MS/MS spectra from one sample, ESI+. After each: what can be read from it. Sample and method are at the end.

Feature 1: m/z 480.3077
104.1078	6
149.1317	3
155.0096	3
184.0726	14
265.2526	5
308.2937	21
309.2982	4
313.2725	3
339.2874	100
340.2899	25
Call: Fragments: 339.2874 C21H39O3+, 308.2937 C20H38NO+. Ion formula C23H47NO7P+; adduct and structure open. Likely class: Glycerophospholipids. tR 360 s.

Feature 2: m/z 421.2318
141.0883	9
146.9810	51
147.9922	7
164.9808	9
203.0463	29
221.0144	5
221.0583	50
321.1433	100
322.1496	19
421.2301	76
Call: Ion C18H39NaO7P+, likely [M+Na]+ of C18H39O7P; structure open. Likely class: Organic phosphoric acids and derivatives. tR 677 s.
Structure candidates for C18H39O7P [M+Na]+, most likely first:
- 0.17 Tri(butoxyethyl)phosphate, CCCCOCCOP(=O)(OCCOCCCC)OCCOCCCC
- 0.83 none of these

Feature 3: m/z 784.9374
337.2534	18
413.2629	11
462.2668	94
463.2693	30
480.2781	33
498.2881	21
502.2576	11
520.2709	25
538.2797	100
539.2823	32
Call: No annotation. tR 245 s.

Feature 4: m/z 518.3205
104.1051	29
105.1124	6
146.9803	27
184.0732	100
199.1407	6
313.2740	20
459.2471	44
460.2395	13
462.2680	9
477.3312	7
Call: Assigned ions: 459.2471 C21H41NaO7P+, 146.9803 C2H5NaO4P+, 104.1051 C5H14NO+. Ion formula C24H50NNaO7P+; adduct and structure open. Likely class: Glycerophospholipids. tR 422 s.

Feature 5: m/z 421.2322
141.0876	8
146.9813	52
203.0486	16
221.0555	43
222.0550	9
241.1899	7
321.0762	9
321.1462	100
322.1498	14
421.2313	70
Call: Ion C18H39NaO7P+, likely [M+Na]+ of C18H39O7P; structure open. Likely class: Organic phosphoric acids and derivatives. tR 678 s.
Structure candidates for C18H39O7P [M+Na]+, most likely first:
- 0.17 Tri(butoxyethyl)phosphate, CCCCOCCOP(=O)(OCCOCCCC)OCCOCCCC
- 0.83 none of these

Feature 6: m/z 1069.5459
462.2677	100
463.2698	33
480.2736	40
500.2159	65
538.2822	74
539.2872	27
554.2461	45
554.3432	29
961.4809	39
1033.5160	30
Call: Ion formula C52H90KN2O14S2+; adduct and structure open. This ion alone may not settle the call. tR 258 s.

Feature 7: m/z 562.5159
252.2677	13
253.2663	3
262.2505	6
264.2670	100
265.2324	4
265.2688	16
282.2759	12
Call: Level 3: Cer 18:1;O2/18:2 | C36H67NO3 | [M+H]+. Double-bond positions are not determined. tR 547 s.

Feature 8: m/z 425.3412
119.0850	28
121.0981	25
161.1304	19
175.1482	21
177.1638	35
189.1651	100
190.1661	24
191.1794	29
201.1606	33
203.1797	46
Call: Fragment formulas: 203.1797 C15H23+, 191.1794 C14H23+, 189.1651 C14H21+, 177.1638 C13H21+, 175.1482 C13H19+, 119.0850 C9H11+. Ion formula C29H45O2+; adduct and structure open. Likely class: Prenol lipids. tR 412 s.

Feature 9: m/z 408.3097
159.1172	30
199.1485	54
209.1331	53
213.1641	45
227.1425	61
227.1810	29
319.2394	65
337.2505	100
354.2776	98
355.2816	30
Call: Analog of glycocholic acid (CC(CCC(=O)NCC(=O)O)C1CCC2C3C(O)CC4CC(O)CCC4(C)C3CC(O)C12C); mass difference -58.0055, -C2H2O2. That gives C24H41NO4 ([M+H]+). The scaffold is a hypothesis. tR 275 s.

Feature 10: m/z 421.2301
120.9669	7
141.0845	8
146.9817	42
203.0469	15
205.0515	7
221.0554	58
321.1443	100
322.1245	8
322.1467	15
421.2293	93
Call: Fragments: 321.1443 C12H27NaO6P+, 146.9817 C2H5NaO4P+, 120.9669 C2H2O4P+. Ion C18H39NaO7P+, likely [M+Na]+ of C18H39O7P; structure open. Likely class: Organic phosphoric acids and derivatives. tR 709 s.
Structure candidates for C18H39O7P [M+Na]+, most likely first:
- 0.17 Tri(butoxyethyl)phosphate, CCCCOCCOP(=O)(OCCOCCCC)OCCOCCCC
- 0.83 none of these

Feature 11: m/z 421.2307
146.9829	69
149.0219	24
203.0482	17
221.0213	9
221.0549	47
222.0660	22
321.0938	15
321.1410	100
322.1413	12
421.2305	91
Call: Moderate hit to Tri(butoxyethyl)phosphate, CCCCOCCOP(=O)(OCCOCCCC)OCCOCCCC; C18H39O7P as [M+Na]+. The formula is firmer than the structure. Class: Organic acids and derivatives > Organic phosphoric acids and derivatives. tR 510 s.

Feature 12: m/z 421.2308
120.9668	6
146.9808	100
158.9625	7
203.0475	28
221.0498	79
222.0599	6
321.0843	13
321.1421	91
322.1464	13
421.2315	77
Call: Ion C18H39NaO7P+, likely [M+Na]+ of C18H39O7P; structure open. Likely class: Organic phosphoric acids and derivatives. tR 554 s.
Structure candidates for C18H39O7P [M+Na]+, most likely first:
- 0.17 Tri(butoxyethyl)phosphate, CCCCOCCOP(=O)(OCCOCCCC)OCCOCCCC
- 0.83 none of these

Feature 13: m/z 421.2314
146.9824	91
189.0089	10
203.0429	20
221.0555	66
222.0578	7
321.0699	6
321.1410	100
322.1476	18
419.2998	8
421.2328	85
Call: Peaks explained: 321.1410 C12H27NaO6P+, 203.0429 C6H13NaO4P+. Ion C18H39NaO7P+, likely [M+Na]+ of C18H39O7P; structure open. Likely class: Organic phosphoric acids and derivatives. tR 480 s.
Structure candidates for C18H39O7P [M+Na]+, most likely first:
- 0.17 Tri(butoxyethyl)phosphate, CCCCOCCOP(=O)(OCCOCCCC)OCCOCCCC
- 0.83 none of these

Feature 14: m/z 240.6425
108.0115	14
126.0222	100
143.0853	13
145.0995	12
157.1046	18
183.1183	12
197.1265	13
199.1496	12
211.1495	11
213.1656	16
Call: No confident match or formula. tR 254 s.

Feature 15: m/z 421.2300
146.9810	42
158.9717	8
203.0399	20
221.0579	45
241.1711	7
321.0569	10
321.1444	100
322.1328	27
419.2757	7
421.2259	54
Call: [M+Na]+ of C18H39O7P. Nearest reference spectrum Tri(butoxyethyl)phosphate, CCCCOCCOP(=O)(OCCOCCCC)OCCOCCCC; the fit is partial, so an isomer is as likely. Belongs to Organic phosphoric acids and derivatives. tR 479 s.

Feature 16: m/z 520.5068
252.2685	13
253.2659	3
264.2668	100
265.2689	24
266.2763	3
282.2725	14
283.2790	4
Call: Fragments: 264.2668 C18H34N+, 252.2685 C17H34N+. Lipid: Cer 18:1;O2/16:0 (C34H67NO3, [M+H-H2O]+). tR 564 s.

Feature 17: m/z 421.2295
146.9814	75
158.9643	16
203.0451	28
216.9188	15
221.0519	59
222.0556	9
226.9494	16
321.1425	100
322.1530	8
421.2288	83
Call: Fragment formulas: 321.1425 C12H27NaO6P+, 146.9814 C2H5NaO4P+. Ion C18H39NaO7P+, likely [M+Na]+ of C18H39O7P; structure open. Likely class: Organic phosphoric acids and derivatives. tR 614 s.
Structure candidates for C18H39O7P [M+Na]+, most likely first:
- 0.17 Tri(butoxyethyl)phosphate, CCCCOCCOP(=O)(OCCOCCCC)OCCOCCCC
- 0.83 none of these

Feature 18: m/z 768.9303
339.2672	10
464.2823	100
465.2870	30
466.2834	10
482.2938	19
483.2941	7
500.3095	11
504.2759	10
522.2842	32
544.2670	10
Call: Unassigned. tR 288 s.

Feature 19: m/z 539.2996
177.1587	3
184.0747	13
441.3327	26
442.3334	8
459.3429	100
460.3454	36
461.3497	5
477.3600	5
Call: Assigned ions: 459.3429 C27H48NaO4+, 441.3327 C27H46NaO3+. Ion C27H48NaO7S+, likely [M+Na]+ of C27H48O7S; structure open. Likely class: Steroids and steroid derivatives. tR 328 s.

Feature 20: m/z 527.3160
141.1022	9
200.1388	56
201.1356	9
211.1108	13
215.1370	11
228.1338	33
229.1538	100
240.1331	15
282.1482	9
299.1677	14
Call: Ion C24H43N6O7+, likely [M+H]+ of C24H42N6O7; structure open. Likely class: Polypeptides. tR 208 s.
Structure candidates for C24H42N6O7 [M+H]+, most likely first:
- 0.05 CC(C)CC(NC(=O)C1CCCN1C(=O)C(C)NC(=O)C(CC(C)C)NC(=O)C(N)CC(N)=O)C(=O)O (in silico)
- 0.05 CCC(C)C(NC(=O)C1CCCN1C(=O)C(C)NC(=O)C(CC(C)C)NC(=O)C(N)CC(N)=O)C(=O)O (in silico)
- 0.90 none of these

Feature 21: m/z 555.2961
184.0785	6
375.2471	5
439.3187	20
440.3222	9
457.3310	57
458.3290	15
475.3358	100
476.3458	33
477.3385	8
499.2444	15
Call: Fragment formulas: 475.3358 C27H48NaO5+, 457.3310 C27H46NaO4+, 375.2471 C21H36NaO4+. Ion C27H48NaO8S+, likely [M+Na]+ of C27H48O8S; structure open. Likely class: Steroids and steroid derivatives. tR 294 s.

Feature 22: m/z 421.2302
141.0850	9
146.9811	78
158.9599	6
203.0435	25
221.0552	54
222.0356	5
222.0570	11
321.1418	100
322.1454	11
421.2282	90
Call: Ion C18H39NaO7P+, likely [M+Na]+ of C18H39O7P; structure open. Likely class: Organic phosphoric acids and derivatives. tR 552 s.
Structure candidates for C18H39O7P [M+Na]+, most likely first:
- 0.17 Tri(butoxyethyl)phosphate, CCCCOCCOP(=O)(OCCOCCCC)OCCOCCCC
- 0.83 none of these

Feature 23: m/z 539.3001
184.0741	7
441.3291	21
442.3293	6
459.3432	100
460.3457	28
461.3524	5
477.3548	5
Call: Ion C27H48NaO7S+, likely [M+Na]+ of C27H48O7S; structure open. Likely class: Steroids and steroid derivatives. tR 327 s.

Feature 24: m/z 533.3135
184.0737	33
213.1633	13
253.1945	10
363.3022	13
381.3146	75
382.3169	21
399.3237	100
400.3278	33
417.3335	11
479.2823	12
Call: Peaks explained: 479.2823 C27H43O5S+, 381.3146 C24H45OS+, 253.1945 C19H25+, 213.1633 C16H21+. [M+H]+ of C27H48O8S; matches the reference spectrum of CC(CCCC(C)(O)COS(=O)(=O)O)C1CCC2C3C(O)CC4CC(O)CCC4(C)C3CC(O)C12C. Isomers are not excluded. Belongs to Lipids and lipid-like molecules / Steroids and steroid derivatives. tR 292 s.

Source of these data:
Source given for the study: animalia
MS platform: maXis
Preparation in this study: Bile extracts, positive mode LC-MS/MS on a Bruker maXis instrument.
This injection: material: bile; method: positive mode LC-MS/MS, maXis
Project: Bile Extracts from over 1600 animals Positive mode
